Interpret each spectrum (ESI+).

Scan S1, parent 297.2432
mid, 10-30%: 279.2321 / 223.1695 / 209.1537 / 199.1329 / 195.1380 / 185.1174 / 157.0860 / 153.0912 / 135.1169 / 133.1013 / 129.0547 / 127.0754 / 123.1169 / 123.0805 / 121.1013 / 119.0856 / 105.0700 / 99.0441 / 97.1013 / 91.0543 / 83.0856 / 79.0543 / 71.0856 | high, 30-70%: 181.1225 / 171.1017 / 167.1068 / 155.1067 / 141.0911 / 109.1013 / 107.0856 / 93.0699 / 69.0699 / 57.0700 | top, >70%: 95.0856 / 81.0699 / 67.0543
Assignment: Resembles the [M+H-H2O]+ spectrum of FA 18:2 (m/z 263.2369); the precursor differs by +H2O2. (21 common, 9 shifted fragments) Ion formula C18H33O3+. Suggests two hydroxyls across a double bond. Treat the relationship as a lead only. Retention 10.3 min.

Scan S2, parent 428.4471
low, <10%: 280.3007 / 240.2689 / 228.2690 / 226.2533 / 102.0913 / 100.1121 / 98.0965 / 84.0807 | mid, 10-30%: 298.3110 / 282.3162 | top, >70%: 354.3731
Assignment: C27H58NO2+; most likely C27H57NO2 as [M+H]+. No structure assigned. Likely class: Organooxygen compounds. Retention 10.3 min.

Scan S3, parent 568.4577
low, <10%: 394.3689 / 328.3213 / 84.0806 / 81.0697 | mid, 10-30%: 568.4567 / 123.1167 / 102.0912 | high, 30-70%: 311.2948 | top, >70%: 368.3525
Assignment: Ion formula C33H62NO6+; adduct and structure open. Likely class: Fatty Acyls. Retention 10.3 min.

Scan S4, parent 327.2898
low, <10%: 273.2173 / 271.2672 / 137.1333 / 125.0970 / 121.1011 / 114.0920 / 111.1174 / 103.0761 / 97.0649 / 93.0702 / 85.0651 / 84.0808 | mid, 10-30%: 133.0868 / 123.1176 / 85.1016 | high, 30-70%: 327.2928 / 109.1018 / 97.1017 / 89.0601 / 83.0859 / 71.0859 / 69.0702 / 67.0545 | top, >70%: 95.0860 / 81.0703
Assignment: Ion formula C20H39O3+; adduct and structure open. Retention 10.4 min.

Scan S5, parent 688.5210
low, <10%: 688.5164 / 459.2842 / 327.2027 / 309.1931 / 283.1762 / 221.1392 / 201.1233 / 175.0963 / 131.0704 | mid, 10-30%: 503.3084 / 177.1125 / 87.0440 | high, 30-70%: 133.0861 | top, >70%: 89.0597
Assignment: C34H74NO12+; most likely C34H70O12 as [M+NH4]+. No structure assigned. Likely class: Organooxygen compounds. Retention 10.4 min.
Structure candidates for C34H70O12 [M+NH4]+, most likely first: CCCCCCCCCCCCOCCOCCOCCOCCOCCOCCOCCOCCOCCOCCOCCO 36% | CCCCCCCCCCC(C)OCCOCCOCCOCCOCCOCCOCCOCCOCCOCCOCCO (in silico) 4% | something else 60%

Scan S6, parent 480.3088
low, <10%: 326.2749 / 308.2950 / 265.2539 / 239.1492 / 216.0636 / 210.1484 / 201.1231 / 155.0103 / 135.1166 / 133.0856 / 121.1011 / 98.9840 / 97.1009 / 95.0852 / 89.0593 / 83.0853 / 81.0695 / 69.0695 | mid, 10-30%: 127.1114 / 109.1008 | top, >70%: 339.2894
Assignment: LPE 18:1, C23H46NO7P, [M+H]+; lysophosphatidylethanolamine by its class-specific fragments. Retention 10.4 min.

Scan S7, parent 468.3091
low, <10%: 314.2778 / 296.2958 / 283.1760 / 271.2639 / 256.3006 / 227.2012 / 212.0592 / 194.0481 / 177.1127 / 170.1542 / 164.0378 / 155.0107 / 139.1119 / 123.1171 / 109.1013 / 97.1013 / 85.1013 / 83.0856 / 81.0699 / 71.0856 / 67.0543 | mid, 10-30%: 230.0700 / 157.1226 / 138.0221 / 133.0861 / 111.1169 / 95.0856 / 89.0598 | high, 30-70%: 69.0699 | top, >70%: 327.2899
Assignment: lysophosphatidylethanolamine; LPE 17:0; C22H46NO7P; [M+H]+. Retention 10.4 min.

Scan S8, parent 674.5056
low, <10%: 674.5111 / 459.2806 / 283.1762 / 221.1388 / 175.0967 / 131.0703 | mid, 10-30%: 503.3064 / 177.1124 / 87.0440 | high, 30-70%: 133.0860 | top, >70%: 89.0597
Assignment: C33H72NO12+; most likely C33H68O12 as [M+NH4]+. No structure assigned. Likely class: Organooxygen compounds. Retention 10.4 min.
Structure candidates for C33H68O12 [M+NH4]+, most likely first: CCCCCCCCCCCOCCOCCOCCOCCOCCOCCOCCOCCOCCOCCOCCO 26% | CCCCCCCCCC(C)OCCOCCOCCOCCOCCOCCOCCOCCOCCOCCOCCO (in silico) 4% | something else 70%

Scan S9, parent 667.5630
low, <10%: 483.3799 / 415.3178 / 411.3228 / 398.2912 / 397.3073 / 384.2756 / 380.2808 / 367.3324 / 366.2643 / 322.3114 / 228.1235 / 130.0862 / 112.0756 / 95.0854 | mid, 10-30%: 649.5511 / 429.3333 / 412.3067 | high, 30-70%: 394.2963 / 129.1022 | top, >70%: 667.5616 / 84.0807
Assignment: C39H75N2O6+; most likely C39H74N2O6 as [M+H]+. No structure assigned. Retention 10.4 min.

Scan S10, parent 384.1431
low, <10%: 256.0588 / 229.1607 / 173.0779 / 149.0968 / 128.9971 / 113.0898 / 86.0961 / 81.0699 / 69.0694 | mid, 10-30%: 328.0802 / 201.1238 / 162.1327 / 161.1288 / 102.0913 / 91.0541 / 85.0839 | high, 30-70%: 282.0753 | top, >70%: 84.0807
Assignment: CCCCOC(=O)C(C)Oc1ccc(Oc2ccc(C(F)(F)F)cn2)cc1; C19H20F3NO4, [M+H]+. No standard was run. Retention 10.4 min.
Structure candidates for C19H20F3NO4 [M+H]+, most likely first: CCCCOC(=O)C(C)Oc1ccc(Oc2ccc(C(F)(F)F)cn2)cc1 95% | something else 5%

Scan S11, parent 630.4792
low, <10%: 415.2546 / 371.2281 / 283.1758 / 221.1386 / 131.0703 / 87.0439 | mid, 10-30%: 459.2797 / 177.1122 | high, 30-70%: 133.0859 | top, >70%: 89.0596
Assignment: C31H68NO11+; most likely C31H64O11 as [M+NH4]+. No structure assigned. Likely class: Organooxygen compounds. Retention 10.4 min.
Structure candidates for C31H64O11 [M+NH4]+, most likely first: CCCCCCCCCCCOCCOCCOCCOCCOCCOCCOCCOCCOCCOCCO 13% | CCCCCCCCCC(C)OCCOCCOCCOCCOCCOCCOCCOCCOCCOCCO (in silico) 3% | something else 84%

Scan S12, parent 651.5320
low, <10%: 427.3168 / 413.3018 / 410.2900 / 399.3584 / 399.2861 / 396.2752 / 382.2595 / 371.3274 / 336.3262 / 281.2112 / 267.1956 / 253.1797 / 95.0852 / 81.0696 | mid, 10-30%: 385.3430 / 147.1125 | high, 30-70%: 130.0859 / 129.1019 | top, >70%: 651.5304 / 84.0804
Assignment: C38H71N2O6+; most likely C38H70N2O6 as [M+H]+. No structure assigned. Retention 10.5 min.

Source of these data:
Source: Streptomyces coelicolor
Acquired on: Orbitrap ID-X
Study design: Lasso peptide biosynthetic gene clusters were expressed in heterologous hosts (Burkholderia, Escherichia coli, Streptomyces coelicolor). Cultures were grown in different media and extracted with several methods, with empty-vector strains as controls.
Method: Orbitrap ID-X LC-MS/MS
Extract: butanol
Title: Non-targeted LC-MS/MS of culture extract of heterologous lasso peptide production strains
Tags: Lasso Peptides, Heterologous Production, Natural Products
